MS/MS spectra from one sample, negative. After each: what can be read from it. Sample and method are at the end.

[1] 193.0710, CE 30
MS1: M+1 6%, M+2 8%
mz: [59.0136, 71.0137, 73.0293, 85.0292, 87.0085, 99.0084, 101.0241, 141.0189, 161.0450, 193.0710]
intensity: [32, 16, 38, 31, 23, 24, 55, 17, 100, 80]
label: ["C2H3O2-", "C3H3O2-", "C3H5O2-", "C4H5O2-", "C3H3O3-", "C4H3O3-", "C4H5O3-", "C6H5O4-", "C6H9O5-", "C7H13O6- (precursor)"]
Which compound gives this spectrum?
Formula C7H14O6, ion [M-H]-. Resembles Quebrachitol (COC1C(O)C(O)C(O)C(O)C1O) but not peak for peak; possibly an isomer. (Organooxygen compounds). RT = 6.0 min

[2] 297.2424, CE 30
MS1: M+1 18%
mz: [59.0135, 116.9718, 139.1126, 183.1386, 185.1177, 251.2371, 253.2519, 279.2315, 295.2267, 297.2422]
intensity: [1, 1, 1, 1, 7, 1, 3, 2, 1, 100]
label: ["C2H3O2-", null, "C9H15O-", "C11H19O2-", "C10H17O3-", "C17H31O-", "C17H33O-", "C18H31O2-", null, "C18H33O3- (precursor)"]
Identity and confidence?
The ion is C18H33O3-. Class: Fatty Acyls. Estimated probability 1.00. RT = 6.0 min

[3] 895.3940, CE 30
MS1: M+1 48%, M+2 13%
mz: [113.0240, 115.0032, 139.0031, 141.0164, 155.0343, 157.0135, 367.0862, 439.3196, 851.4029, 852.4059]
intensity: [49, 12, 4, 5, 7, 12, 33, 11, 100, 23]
label: ["C5H5O3-", "C4H3O4-", null, null, "C7H7O4-", "C6H5O5-", "C13H19O12-", "C29H43O3-", "C43H63O17-", null]
Annotation?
C44H63O19-; most likely C44H64O19 as [M-H]-. No structure assigned. Estimated probability 0.94. RT = 6.0 min

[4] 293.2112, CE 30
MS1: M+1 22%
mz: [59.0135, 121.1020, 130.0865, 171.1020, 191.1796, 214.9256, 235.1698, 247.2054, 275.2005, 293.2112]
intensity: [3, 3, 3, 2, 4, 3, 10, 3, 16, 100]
label: ["C2H3O2-", "C9H13-", null, "C9H15O3-", "C14H23-", null, "C15H23O2-", "C17H27O-", "C18H27O2-", "C18H29O3- (precursor)"]
Which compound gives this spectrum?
The ion is C18H29O3-. Class: Fatty Acyls. Estimated probability 1.00. RT = 6.0 min

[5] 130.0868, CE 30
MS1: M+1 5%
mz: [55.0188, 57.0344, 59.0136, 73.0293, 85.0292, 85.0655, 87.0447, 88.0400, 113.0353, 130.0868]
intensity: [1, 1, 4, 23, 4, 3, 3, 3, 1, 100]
label: ["C3H3O-", "C3H5O-", "C2H3O2-", "C3H5O2-", "C4H5O2-", "C5H9O-", "C4H7O2-", "C3H6NO2-", null, "C6H12NO2- (precursor)"]
Which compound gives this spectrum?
The ion is C6H12NO2-. Class: Carboxylic acids and derivatives. Estimated probability 1.00. RT = 6.0 min

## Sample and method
Source: Medicago sativa (alfalfa silage)
MS platform: Thermo Orbitrap Exploris 120
Study design: Alfalfa silage was prepared with or without a Lactiplantibacillus plantarum BX62 inoculant and analysed by untargeted metabolomics. The study asks whether inoculation changes silage flavonoid content, which is linked to higher milk fat in goats fed the silage.
Preparation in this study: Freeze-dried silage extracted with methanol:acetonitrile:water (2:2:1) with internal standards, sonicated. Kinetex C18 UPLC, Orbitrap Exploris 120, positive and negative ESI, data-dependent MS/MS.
Sample: method: negative mode; treatment: no inoculation (water spray control); material: alfalfa silage; factor: No inoculation
Data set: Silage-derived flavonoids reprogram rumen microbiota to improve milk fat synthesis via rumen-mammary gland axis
